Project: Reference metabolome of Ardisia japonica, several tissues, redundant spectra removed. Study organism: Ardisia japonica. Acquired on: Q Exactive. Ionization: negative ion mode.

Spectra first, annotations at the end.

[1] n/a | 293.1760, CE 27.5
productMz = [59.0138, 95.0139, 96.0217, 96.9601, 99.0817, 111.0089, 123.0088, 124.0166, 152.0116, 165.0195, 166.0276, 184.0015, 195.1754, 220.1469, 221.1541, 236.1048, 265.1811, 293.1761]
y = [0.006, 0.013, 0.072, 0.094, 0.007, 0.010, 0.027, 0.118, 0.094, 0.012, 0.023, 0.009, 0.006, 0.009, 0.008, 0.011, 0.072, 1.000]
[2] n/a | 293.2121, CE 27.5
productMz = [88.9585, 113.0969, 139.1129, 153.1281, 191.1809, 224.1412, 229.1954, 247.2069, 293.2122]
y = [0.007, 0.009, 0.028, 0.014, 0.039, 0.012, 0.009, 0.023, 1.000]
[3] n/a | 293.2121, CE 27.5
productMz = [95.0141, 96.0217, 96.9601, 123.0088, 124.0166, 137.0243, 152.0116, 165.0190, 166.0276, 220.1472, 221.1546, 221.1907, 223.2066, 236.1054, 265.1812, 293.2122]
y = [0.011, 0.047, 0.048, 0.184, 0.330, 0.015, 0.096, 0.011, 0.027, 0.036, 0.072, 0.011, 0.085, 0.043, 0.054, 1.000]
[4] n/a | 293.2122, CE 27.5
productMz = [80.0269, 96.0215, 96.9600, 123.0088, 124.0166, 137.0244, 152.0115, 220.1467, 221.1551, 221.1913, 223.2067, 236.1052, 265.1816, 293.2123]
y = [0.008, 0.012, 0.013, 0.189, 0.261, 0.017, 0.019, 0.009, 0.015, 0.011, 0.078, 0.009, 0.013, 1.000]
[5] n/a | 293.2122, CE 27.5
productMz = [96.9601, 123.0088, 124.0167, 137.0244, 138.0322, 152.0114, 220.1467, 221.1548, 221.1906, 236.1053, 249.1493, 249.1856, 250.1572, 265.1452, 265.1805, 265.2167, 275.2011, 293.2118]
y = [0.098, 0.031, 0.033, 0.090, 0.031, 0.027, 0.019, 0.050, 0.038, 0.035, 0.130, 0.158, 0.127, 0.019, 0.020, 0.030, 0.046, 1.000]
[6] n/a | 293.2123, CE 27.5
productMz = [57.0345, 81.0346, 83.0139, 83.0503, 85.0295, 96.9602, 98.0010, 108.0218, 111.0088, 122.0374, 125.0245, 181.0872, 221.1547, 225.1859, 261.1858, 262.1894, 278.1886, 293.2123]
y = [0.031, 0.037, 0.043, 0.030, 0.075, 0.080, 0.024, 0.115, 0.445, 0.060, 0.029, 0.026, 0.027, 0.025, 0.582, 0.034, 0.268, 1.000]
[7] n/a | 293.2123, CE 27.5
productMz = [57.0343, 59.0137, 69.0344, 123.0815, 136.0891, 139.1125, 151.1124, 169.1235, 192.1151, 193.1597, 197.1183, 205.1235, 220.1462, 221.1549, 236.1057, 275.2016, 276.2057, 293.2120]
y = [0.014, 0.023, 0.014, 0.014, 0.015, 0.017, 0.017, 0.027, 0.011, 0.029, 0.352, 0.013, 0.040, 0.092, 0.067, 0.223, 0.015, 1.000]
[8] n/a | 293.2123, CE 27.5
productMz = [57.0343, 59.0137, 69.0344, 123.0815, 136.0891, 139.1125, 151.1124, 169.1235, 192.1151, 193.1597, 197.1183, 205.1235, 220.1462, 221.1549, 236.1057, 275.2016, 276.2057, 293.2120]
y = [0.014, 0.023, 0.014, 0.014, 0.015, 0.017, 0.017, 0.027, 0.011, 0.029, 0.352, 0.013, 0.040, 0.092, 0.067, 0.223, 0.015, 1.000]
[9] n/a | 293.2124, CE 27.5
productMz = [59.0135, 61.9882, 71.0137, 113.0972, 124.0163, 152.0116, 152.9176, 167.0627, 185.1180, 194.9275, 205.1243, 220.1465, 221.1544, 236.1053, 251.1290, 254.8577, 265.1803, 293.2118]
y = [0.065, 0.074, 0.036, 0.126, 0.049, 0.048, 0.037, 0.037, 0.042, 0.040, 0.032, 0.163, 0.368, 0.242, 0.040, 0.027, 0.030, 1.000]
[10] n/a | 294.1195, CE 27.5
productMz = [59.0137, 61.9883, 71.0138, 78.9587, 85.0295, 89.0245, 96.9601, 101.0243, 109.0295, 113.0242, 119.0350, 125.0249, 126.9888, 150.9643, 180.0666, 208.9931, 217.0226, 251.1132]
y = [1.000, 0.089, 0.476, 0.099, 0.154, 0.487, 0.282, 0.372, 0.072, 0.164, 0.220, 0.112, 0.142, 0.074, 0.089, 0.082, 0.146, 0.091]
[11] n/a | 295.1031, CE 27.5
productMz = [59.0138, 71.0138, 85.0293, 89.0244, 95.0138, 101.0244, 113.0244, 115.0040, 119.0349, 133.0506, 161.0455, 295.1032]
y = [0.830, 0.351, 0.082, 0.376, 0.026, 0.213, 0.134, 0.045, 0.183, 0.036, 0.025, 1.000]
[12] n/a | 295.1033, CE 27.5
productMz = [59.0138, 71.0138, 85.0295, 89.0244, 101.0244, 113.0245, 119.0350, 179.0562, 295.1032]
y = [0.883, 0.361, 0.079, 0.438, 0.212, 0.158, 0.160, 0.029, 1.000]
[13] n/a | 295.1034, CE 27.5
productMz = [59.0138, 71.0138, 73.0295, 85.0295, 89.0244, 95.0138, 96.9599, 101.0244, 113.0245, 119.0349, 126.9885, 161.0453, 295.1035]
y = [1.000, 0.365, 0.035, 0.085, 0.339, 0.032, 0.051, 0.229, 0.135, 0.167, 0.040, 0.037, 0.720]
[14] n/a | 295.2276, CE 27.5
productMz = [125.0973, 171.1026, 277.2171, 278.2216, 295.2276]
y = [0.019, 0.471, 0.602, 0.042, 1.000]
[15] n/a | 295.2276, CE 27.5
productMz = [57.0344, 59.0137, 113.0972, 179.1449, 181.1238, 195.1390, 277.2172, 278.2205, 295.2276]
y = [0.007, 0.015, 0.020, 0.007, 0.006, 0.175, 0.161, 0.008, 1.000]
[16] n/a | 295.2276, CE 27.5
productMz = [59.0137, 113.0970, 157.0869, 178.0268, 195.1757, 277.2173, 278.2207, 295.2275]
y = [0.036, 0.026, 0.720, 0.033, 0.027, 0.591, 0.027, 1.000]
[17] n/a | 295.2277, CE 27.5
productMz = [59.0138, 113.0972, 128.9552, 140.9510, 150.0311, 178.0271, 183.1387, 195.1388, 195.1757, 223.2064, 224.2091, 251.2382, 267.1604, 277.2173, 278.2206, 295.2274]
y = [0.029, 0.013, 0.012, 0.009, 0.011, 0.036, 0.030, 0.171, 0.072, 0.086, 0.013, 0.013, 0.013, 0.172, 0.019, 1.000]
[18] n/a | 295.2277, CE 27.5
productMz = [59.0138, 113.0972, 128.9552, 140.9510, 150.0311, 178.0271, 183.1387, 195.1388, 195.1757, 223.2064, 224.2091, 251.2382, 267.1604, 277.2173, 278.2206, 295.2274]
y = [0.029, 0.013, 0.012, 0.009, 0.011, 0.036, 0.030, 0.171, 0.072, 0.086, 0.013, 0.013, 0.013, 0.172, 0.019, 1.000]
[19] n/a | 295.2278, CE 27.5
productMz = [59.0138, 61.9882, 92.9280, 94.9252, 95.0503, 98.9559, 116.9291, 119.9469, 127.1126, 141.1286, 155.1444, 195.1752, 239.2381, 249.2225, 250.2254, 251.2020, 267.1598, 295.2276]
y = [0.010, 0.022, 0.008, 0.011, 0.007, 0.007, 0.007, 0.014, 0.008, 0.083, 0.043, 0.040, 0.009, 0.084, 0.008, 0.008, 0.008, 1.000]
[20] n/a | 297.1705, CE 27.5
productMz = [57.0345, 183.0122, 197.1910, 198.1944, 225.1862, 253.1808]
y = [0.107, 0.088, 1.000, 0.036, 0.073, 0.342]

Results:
1 (293.1760): [M-H]- of C17H26O4: Embelin, CCCCCCCCCCCC1=C(O)C(=O)C=C(O)C1=O, or an isomer much like it. Class: Organooxygen compounds.
Ranked candidates for C17H26O4 [M-H]-: Embelin, CCCCCCCCCCCC1=C(O)C(=O)C=C(O)C1=O 0.97; none of these 0.03
Peak formulas, by exact mass: 293.1761 C17H25O4- (precursor); 265.1811 C16H25O3-; 221.1541 C14H21O2-; 195.1754 C13H23O-; 166.0276 C8H6O4-•; 165.0195 C8H5O4-; 152.0116 C7H4O4-•; 124.0166 C6H4O3-•; 111.0089 C5H3O3-; 99.0817 C6H11O-; 96.0217 C5H4O2-•; 95.0139 C5H3O2-; 59.0138 C2H3O2-
2 (293.2121): Composition C18H29O3-; not identified further.
Peak formulas, by exact mass: 293.2122 C18H29O3- (precursor); 247.2069 C17H27O-; 229.1954 C17H25-; 224.1412 C13H20O3-•; 191.1809 C14H23-; 153.1281 C10H17O-; 139.1129 C9H15O-; 113.0969 C7H13O-
3 (293.2121): Composition C18H29O3-; not identified further.
Peak formulas, by exact mass: 293.2122 C18H29O3- (precursor); 265.1812 C16H25O3-; 223.2066 C15H27O-; 221.1546 C14H21O2-; 220.1472 C14H20O2-•; 137.0243 C7H5O3-; 124.0166 C6H4O3-•; 96.0217 C5H4O2-•
4 (293.2122): Composition C18H29O3-; not identified further.
Peak formulas, by exact mass: 293.2123 C18H29O3- (precursor); 265.1816 C16H25O3-; 223.2067 C15H27O-; 221.1913 C15H25O-; 221.1551 C14H21O2-; 137.0244 C7H5O3-; 124.0166 C6H4O3-•
5 (293.2122): Composition C18H29O3-; not identified further.
Peak formulas, by exact mass: 293.2118 C18H29O3- (precursor); 275.2011 C18H27O2-; 265.2167 C17H29O2-; 265.1805 C16H25O3-; 250.1572 C15H22O3-•; 249.1856 C16H25O2-; 249.1493 C15H21O3-; 221.1906 C15H25O-; 221.1548 C14H21O2-; 220.1467 C14H20O2-•; 138.0322 C7H6O3-•; 137.0244 C7H5O3-; 124.0167 C6H4O3-•
6 (293.2123): Composition C18H29O3-; not identified further.
Peak formulas, by exact mass: 293.2123 C18H29O3- (precursor); 278.1886 C17H26O3-•; 261.1858 C17H25O2-; 225.1859 C14H25O2-; 221.1547 C14H21O2-; 181.0872 C10H13O3-; 125.0245 C6H5O3-; 122.0374 C7H6O2-•; 111.0088 C5H3O3-; 108.0218 C6H4O2-•; 85.0295 C4H5O2-; 83.0503 C5H7O-; 83.0139 C4H3O2-; 81.0346 C5H5O-; 57.0345 C3H5O-
7 (293.2123): Composition C18H29O3-; not identified further. Class: Fatty Acyls.
Peak formulas, by exact mass: 293.2120 C18H29O3- (precursor); 275.2016 C18H27O2-; 221.1549 C14H21O2-; 220.1462 C14H20O2-•; 197.1183 C11H17O3-; 193.1597 C13H21O-; 169.1235 C10H17O2-; 151.1124 C10H15O-; 139.1125 C9H15O-; 59.0137 C2H3O2-
8 (293.2123): Composition C18H29O3-; not identified further. Class: Fatty Acyls.
Peak formulas, by exact mass: 293.2120 C18H29O3- (precursor); 275.2016 C18H27O2-; 221.1549 C14H21O2-; 220.1462 C14H20O2-•; 197.1183 C11H17O3-; 193.1597 C13H21O-; 169.1235 C10H17O2-; 151.1124 C10H15O-; 139.1125 C9H15O-; 59.0137 C2H3O2-
9 (293.2124): Composition C18H29O3-; not identified further.
Peak formulas, by exact mass: 293.2118 C18H29O3- (precursor); 265.1803 C16H25O3-; 221.1544 C14H21O2-; 220.1465 C14H20O2-•; 205.1243 C13H17O2-; 185.1180 C10H17O3-; 124.0163 C6H4O3-•; 113.0972 C7H13O-; 71.0137 C3H3O2-; 59.0135 C2H3O2-
10 (294.1195): Composition C11H20NO8-; not identified further.
Peak formulas, by exact mass: 251.1132 C10H19O7-; 180.0666 C9H10NO3-; 126.9888 CH3O7-; 125.0249 C6H5O3-; 119.0350 C4H7O4-; 113.0242 C5H5O3-; 109.0295 C6H5O2-; 101.0243 C4H5O3-; 89.0245 C3H5O3-; 85.0295 C4H5O2-; 71.0138 C3H3O2-; 59.0137 C2H3O2-
11 (295.1031): Ion C11H19O9-, likely [M-H]- of C11H20O9; structure open.
Peak formulas, by exact mass: 295.1032 C11H19O9- (precursor); 133.0506 C5H9O4-; 119.0349 C4H7O4-; 115.0040 C4H3O4-; 113.0244 C5H5O3-; 101.0244 C4H5O3-; 89.0244 C3H5O3-; 85.0293 C4H5O2-; 71.0138 C3H3O2-; 59.0138 C2H3O2-
12 (295.1033): Composition C11H19O9-; not identified further.
Peak formulas, by exact mass: 295.1032 C11H19O9- (precursor); 119.0350 C4H7O4-; 113.0245 C5H5O3-; 101.0244 C4H5O3-; 89.0244 C3H5O3-; 85.0295 C4H5O2-; 71.0138 C3H3O2-; 59.0138 C2H3O2-
13 (295.1034): Ion C11H19O9-, likely [M-H]- of C11H20O9; structure open.
Peak formulas, by exact mass: 295.1035 C11H19O9- (precursor); 126.9885 CH3O7-; 119.0349 C4H7O4-; 113.0245 C5H5O3-; 101.0244 C4H5O3-; 89.0244 C3H5O3-; 85.0295 C4H5O2-; 71.0138 C3H3O2-; 59.0138 C2H3O2-
14 (295.2276): Composition C18H31O3-; not identified further. Class: Fatty Acyls.
Peak formulas, by exact mass: 295.2276 C18H31O3- (precursor); 277.2171 C18H29O2-; 171.1026 C9H15O3-
15 (295.2276): Composition C18H31O3-; not identified further.
Peak formulas, by exact mass: 295.2276 C18H31O3- (precursor); 277.2172 C18H29O2-; 195.1390 C12H19O2-; 113.0972 C7H13O-; 59.0137 C2H3O2-
16 (295.2276): Composition C18H31O3-; not identified further. Class: Fatty Acyls.
Peak formulas, by exact mass: 295.2275 C18H31O3- (precursor); 277.2173 C18H29O2-; 157.0869 C8H13O3-; 59.0137 C2H3O2-
17 (295.2277): Composition C18H31O3-; not identified further. Class: Fatty Acyls.
Peak formulas, by exact mass: 295.2274 C18H31O3- (precursor); 277.2173 C18H29O2-; 251.2382 C17H31O-; 223.2064 C15H27O-; 195.1757 C13H23O-; 195.1388 C12H19O2-; 183.1387 C11H19O2-; 113.0972 C7H13O-; 59.0138 C2H3O2-
18 (295.2277): Composition C18H31O3-; not identified further. Class: Fatty Acyls.
Peak formulas, by exact mass: 295.2274 C18H31O3- (precursor); 277.2173 C18H29O2-; 251.2382 C17H31O-; 223.2064 C15H27O-; 195.1757 C13H23O-; 195.1388 C12H19O2-; 183.1387 C11H19O2-; 113.0972 C7H13O-; 59.0138 C2H3O2-
19 (295.2278): Composition C18H31O3-; not identified further.
Peak formulas, by exact mass: 295.2276 C18H31O3- (precursor); 251.2020 C16H27O2-; 249.2225 C17H29O-; 239.2381 C16H31O-; 195.1752 C13H23O-; 155.1444 C10H19O-; 141.1286 C9H17O-; 127.1126 C8H15O-; 95.0503 C6H7O-; 59.0138 C2H3O2-
20 (297.1705): Composition C16H25O5-; not identified further.
Peak formulas, by exact mass: 253.1808 C15H25O3-; 225.1862 C14H25O2-; 197.1910 C13H25O-; 57.0345 C3H5O-
